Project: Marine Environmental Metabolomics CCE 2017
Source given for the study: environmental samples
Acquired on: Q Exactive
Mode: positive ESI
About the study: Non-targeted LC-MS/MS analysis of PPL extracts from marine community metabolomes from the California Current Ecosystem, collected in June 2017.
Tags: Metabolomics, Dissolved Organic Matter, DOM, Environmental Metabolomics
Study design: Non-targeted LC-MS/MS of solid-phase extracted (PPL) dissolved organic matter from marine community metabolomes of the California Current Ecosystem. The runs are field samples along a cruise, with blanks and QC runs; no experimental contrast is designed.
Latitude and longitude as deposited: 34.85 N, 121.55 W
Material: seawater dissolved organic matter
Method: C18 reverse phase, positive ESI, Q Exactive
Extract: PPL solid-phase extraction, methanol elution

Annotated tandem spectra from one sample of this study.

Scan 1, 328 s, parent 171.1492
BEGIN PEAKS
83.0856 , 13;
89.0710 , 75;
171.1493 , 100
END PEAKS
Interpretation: Likely formula C9H18N2O ([M+H]+, ion C9H19N2O+). Confidence 0.96.
Annotated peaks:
- 83.0856 C6H11+ (loss of C3H8N2O)
- 89.0710 C3H9N2O+ (loss of C6H10)
- 171.1493 precursor
Ranked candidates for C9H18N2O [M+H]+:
- 1-Cyclohexyl-3-ethylurea, CCNC(=O)NC1CCCCC1, p=29%
- 3-Cyclohexyl-1,1-dimethylurea, CN(C)C(=O)NC1CCCCC1, p=4%
- not listed, p=67%

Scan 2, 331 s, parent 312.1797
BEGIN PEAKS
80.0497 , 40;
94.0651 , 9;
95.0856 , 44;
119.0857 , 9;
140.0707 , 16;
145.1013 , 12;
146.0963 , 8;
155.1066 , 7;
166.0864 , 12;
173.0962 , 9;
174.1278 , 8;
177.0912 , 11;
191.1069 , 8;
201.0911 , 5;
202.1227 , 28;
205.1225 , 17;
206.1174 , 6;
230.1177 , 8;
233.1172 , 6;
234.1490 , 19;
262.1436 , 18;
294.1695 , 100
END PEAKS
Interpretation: Best ion formula, uncertain: C16H26NO5+. Another ion of the same compound would help confirm this. Confidence 0.58.
Annotated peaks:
- 80.0497 C5H6N+
- 94.0651 C6H8N+
- 95.0856 C7H11+
- 119.0857 C9H11+ (loss of C7H15NO5)
- 140.0707 C7H10NO2+ (loss of C9H16O3)
- 146.0963 C10H12N+ (loss of C6H14O5)
- 155.1066 C9H15O2+ (loss of C7H11NO3)
- 166.0864 C9H12NO2+ (loss of C7H14O3)
- 174.1278 C12H16N+ (loss of C4H10O5)
- 177.0912 C11H13O2+ (loss of C5H13NO3)
- 191.1069 C12H15O2+ (loss of C4H11NO3)
- 201.0911 C13H13O2+ (loss of C3H13NO3)
- 202.1227 C13H16NO+ (loss of C3H10O4)
- 205.1225 C13H17O2+ (loss of C3H9NO3)
- 206.1174 C12H16NO2+ (loss of C4H10O3)
- 230.1177 C14H16NO2+ (loss of C2H10O3)
- 233.1172 C14H17O3+ (loss of C2H9NO2)
- 234.1490 C14H20NO2+ (loss of C2H6O3)
- 262.1436 C15H20NO3+ (loss of CH6O2)
- 294.1695 C16H24NO4+ (loss of H2O)

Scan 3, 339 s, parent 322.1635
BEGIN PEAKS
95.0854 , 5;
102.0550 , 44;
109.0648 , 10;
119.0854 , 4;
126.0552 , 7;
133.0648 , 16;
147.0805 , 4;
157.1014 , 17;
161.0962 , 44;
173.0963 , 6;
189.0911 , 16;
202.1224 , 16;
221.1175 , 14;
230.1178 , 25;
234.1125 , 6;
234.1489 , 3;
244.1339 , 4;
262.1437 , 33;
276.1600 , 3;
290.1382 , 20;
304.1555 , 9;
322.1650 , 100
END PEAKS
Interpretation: Composition C17H24NO5+; not identified further. Confidence 0.99.
Annotated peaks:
- 95.0854 C7H11+
- 102.0550 C4H8NO2+
- 109.0648 C7H9O+
- 119.0854 C9H11+
- 126.0552 C6H8NO2+ (loss of C11H16O3)
- 133.0648 C9H9O+ (loss of C8H15NO4)
- 147.0805 C10H11O+ (loss of C7H13NO4)
- 157.1014 C12H13+ (loss of C5H11NO5)
- 161.0962 C11H13O+ (loss of C6H11NO4)
- 173.0963 C12H13O+ (loss of C5H11NO4)
- 189.0911 C12H13O2+ (loss of C5H11NO3)
- 202.1224 C13H16NO+ (loss of C4H8O4)
- 221.1175 C13H17O3+ (loss of C4H7NO2)
- 230.1178 C14H16NO2+ (loss of C3H8O3)
- 234.1125 C13H16NO3+ (loss of C4H8O2)
- 234.1489 C14H20NO2+ (loss of C3H4O3)
- 244.1339 C15H18NO2+ (loss of C2H6O3)
- 262.1437 C15H20NO3+ (loss of C2H4O2)
- 276.1600 C16H22NO3+ (loss of CH2O2)
- 290.1382 C16H20NO4+ (loss of CH4O)
- 304.1555 C17H22NO4+ (loss of H2O)
- 322.1650 precursor

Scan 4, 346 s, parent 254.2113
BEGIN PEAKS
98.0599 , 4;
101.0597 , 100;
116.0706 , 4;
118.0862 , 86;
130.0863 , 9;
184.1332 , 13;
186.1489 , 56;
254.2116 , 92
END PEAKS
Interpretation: Composition C15H28NO2+; not identified further. Confidence 1.00.
Annotated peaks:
- 101.0597 C5H9O2+ (loss of C10H19N)
- 116.0706 C5H10NO2+ (loss of C10H18)
- 118.0862 C5H12NO2+ (loss of C10H16)
- 130.0863 C6H12NO2+ (loss of C9H16)
- 184.1332 C10H18NO2+ (loss of C5H10)
- 186.1489 C10H20NO2+ (loss of C5H8)
- 254.2116 precursor

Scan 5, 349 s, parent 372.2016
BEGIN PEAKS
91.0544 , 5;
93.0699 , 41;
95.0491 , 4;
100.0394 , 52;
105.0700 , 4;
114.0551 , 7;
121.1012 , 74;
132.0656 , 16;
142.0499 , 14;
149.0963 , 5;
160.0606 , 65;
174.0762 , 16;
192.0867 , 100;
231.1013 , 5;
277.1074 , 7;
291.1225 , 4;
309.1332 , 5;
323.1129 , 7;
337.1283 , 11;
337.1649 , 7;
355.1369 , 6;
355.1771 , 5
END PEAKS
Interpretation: Composition C18H30NO7+; not identified further. Another ion of the same compound would help confirm this. Confidence 0.94.
Annotated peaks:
- 91.0544 C7H7+
- 93.0699 C7H9+
- 95.0491 C6H7O+
- 100.0394 C4H6NO2+
- 105.0700 C8H9+
- 114.0551 C5H8NO2+
- 121.1012 C9H13+
- 132.0656 C5H10NO3+
- 142.0499 C6H8NO3+
- 149.0963 C10H13O+
- 160.0606 C6H10NO4+
- 174.0762 C7H12NO4+ (loss of C11H18O3)
- 192.0867 C7H14NO5+ (loss of C11H16O2)
- 277.1074 C15H17O5+ (loss of C3H13NO2)
- 291.1225 C16H19O5+ (loss of C2H11NO2)
- 309.1332 C16H21O6+ (loss of C2H9NO)
- 337.1649 C18H25O6+ (loss of H2O + NH3)

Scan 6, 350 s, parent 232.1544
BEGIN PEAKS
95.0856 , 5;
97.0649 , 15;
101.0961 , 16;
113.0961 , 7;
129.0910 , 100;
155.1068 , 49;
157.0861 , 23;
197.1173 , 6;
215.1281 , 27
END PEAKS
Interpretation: Composition C11H22NO4+; not identified further. Confidence 1.00.
Annotated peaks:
- 95.0856 C7H11+ (loss of C4H11NO4)
- 97.0649 C6H9O+ (loss of C5H13NO3)
- 101.0961 C6H13O+ (loss of C5H9NO3)
- 113.0961 C7H13O+ (loss of C4H9NO3)
- 129.0910 C7H13O2+ (loss of C4H9NO2)
- 155.1068 C9H15O2+ (loss of C2H7NO2)
- 157.0861 C8H13O3+ (loss of C3H9NO)
- 197.1173 C11H17O3+ (loss of H2O + NH3)
- 215.1281 C11H19O4+ (loss of NH3)

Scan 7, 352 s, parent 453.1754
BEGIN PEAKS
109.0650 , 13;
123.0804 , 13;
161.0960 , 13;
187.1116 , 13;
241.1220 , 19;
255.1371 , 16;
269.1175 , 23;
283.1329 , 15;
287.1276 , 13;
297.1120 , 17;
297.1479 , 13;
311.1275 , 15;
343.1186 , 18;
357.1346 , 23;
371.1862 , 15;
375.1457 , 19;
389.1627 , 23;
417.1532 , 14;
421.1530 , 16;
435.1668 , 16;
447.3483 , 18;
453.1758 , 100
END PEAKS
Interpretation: Likely formula C22H28O10 ([M+H]+, ion C22H29O10+). Confidence 0.95.
Annotated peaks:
- 109.0650 C7H9O+
- 123.0804 C8H11O+
- 161.0960 C11H13O+
- 187.1116 C13H15O+
- 241.1220 C16H17O2+
- 269.1175 C17H17O3+ (loss of C5H12O7)
- 283.1329 C18H19O3+ (loss of C4H10O7)
- 287.1276 C17H19O4+ (loss of C5H10O6)
- 297.1479 C19H21O3+ (loss of C3H8O7)
- 311.1275 C19H19O4+ (loss of C3H10O6)
- 343.1186 C19H19O6+ (loss of C3H10O4)
- 357.1346 C20H21O6+ (loss of C2H8O4)
- 417.1532 C22H25O8+ (loss of 2 H2O)
- 453.1758 precursor
Ranked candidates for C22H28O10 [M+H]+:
- COC(=O)C12OCC34C(CC5C(C)=C(OC)C(=O)CC5(C)C3C(O)C1O)OC(=O)C(O)C24 (in silico), p=13%
- CC(=O)OC1C(C)C2(O)C(O)C(=O)OC3CC4C(C)=CC(=O)C(O)C4(C)C4C1(O)OCC342, p=7%
- not listed, p=80%

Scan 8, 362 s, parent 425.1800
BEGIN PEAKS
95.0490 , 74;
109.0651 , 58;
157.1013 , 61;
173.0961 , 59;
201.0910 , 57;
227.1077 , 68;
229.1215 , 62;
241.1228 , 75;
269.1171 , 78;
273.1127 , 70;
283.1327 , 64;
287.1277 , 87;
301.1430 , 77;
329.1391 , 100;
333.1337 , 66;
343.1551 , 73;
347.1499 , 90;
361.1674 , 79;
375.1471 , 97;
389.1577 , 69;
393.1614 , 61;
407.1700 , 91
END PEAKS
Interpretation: Likely formula C21H28O9 ([M+H]+, ion C21H29O9+). Confidence 0.94.
Annotated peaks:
- 95.0490 C6H7O+
- 109.0651 C7H9O+
- 157.1013 C12H13+
- 173.0961 C12H13O+
- 201.0910 C13H13O2+
- 227.1077 C15H15O2+ (loss of C6H14O7)
- 229.1215 C15H17O2+ (loss of C6H12O7)
- 241.1228 C16H17O2+ (loss of C5H12O7)
- 273.1127 C16H17O4+ (loss of C5H12O5)
- 283.1327 C18H19O3+ (loss of C3H10O6)
- 287.1277 C17H19O4+ (loss of C4H10O5)
- 301.1430 C18H21O4+ (loss of C3H8O5)
- 329.1391 C19H21O5+ (loss of C2H8O4)
- 333.1337 C18H21O6+ (loss of C3H8O3)
- 343.1551 C20H23O5+ (loss of CH6O4)
- 347.1499 C19H23O6+ (loss of C2H6O3)
- 407.1700 C21H27O8+ (loss of H2O)

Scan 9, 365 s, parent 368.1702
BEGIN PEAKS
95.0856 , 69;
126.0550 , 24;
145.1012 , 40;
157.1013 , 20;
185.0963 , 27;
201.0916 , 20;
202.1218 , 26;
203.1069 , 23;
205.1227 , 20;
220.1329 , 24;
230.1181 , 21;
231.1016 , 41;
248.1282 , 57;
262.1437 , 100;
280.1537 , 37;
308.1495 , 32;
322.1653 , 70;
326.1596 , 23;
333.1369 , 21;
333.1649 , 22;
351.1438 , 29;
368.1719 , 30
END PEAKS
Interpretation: Composition C18H26NO7+; not identified further. Confidence 0.99.
Annotated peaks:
- 95.0856 C7H11+
- 126.0550 C6H8NO2+
- 157.1013 C12H13+
- 185.0963 C13H13O+ (loss of C5H13NO6)
- 201.0916 C13H13O2+ (loss of C5H13NO5)
- 202.1218 C13H16NO+ (loss of C5H10O6)
- 203.1069 C13H15O2+ (loss of C5H11NO5)
- 205.1227 C13H17O2+ (loss of C5H9NO5)
- 220.1329 C13H18NO2+ (loss of C5H8O5)
- 230.1181 C14H16NO2+ (loss of C4H10O5)
- 231.1016 C14H15O3+ (loss of C4H11NO4)
- 248.1282 C14H18NO3+ (loss of C4H8O4)
- 262.1437 C15H20NO3+ (loss of C3H6O4)
- 280.1537 C15H22NO4+ (loss of C3H4O3)
- 308.1495 C16H22NO5+ (loss of C2H4O2)
- 322.1653 C17H24NO5+ (loss of CH2O2)
- 326.1596 C16H24NO6+ (loss of C2H2O)
- 351.1438 C18H23O7+ (loss of NH3)
- 368.1719 precursor

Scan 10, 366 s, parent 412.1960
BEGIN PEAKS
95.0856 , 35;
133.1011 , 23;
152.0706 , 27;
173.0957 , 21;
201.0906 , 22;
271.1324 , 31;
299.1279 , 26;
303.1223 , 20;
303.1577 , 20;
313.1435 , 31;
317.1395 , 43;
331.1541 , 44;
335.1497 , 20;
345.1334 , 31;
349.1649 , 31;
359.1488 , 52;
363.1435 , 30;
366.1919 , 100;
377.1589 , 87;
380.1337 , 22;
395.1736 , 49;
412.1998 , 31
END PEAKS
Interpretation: Composition C20H30NO8+; not identified further. Confidence 1.00.
Annotated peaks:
- 95.0856 C7H11+
- 133.1011 C10H13+
- 152.0706 C8H10NO2+
- 173.0957 C12H13O+
- 201.0906 C13H13O2+
- 271.1324 C17H19O3+ (loss of C3H11NO5)
- 299.1279 C18H19O4+ (loss of C2H11NO4)
- 303.1223 C17H19O5+ (loss of C3H11NO3)
- 313.1435 C19H21O4+ (loss of CH9NO4)
- 317.1395 C18H21O5+ (loss of C2H9NO3)
- 331.1541 C19H23O5+ (loss of CH7NO3)
- 335.1497 C18H23O6+ (loss of C2H7NO2)
- 345.1334 C19H21O6+ (loss of CH9NO2)
- 349.1649 C19H25O6+ (loss of CH5NO2)
- 359.1488 C20H23O6+ (loss of 2 H2O + NH3)
- 363.1435 C19H23O7+ (loss of CH7NO)
- 366.1919 C19H28NO6+ (loss of CH2O2)
- 377.1589 C20H25O7+ (loss of H2O + NH3)
- 412.1998 precursor

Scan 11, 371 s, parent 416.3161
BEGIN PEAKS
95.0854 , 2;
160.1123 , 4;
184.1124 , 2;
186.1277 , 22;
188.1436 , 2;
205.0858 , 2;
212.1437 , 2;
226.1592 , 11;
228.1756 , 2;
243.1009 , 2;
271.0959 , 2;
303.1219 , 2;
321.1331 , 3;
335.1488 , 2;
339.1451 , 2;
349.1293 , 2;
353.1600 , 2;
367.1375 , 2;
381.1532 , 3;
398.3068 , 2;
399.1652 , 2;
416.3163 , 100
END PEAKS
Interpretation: Composition C26H42NO3+; not identified further. Confidence 0.91.
Annotated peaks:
- 95.0854 C7H11+
- 160.1123 C11H14N+
- 184.1124 C13H14N+
- 186.1277 C13H16N+
- 188.1436 C13H18N+
- 205.0858 C12H13O3+
- 212.1437 C15H18N+
- 226.1592 C16H20N+ (loss of C10H22O3)
- 228.1756 C16H22N+ (loss of C10H20O3)
- 398.3068 C26H40NO2+ (loss of H2O)
- 416.3163 precursor

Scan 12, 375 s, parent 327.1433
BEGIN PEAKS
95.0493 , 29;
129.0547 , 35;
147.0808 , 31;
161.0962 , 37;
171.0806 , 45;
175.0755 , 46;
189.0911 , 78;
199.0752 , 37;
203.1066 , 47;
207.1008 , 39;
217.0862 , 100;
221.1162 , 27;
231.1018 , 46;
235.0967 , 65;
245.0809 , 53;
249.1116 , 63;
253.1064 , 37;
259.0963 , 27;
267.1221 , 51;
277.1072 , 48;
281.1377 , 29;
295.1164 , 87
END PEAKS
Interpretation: Likely formula C16H22O7 ([M+H]+, ion C16H23O7+). Confidence 0.91.
Annotated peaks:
- 95.0493 C6H7O+
- 129.0547 C6H9O3+ (loss of C10H14O4)
- 147.0808 C10H11O+ (loss of C6H12O6)
- 161.0962 C11H13O+ (loss of C5H10O6)
- 171.0806 C12H11O+ (loss of C4H12O6)
- 175.0755 C11H11O2+ (loss of C5H12O5)
- 189.0911 C12H13O2+ (loss of C4H10O5)
- 199.0752 C13H11O2+ (loss of C3H12O5)
- 203.1066 C13H15O2+ (loss of C3H8O5)
- 207.1008 C12H15O3+ (loss of C4H8O4)
- 217.0862 C13H13O3+ (loss of C3H10O4)
- 231.1018 C14H15O3+ (loss of C2H8O4)
- 235.0967 C13H15O4+ (loss of C3H8O3)
- 245.0809 C14H13O4+ (loss of C2H10O3)
- 249.1116 C14H17O4+ (loss of C2H6O3)
- 253.1064 C13H17O5+ (loss of C3H6O2)
- 259.0963 C15H15O4+ (loss of CH8O3)
- 267.1221 C14H19O5+ (loss of C2H4O2)
- 277.1072 C15H17O5+ (loss of CH6O2)
- 281.1377 C15H21O5+ (loss of CH2O2)
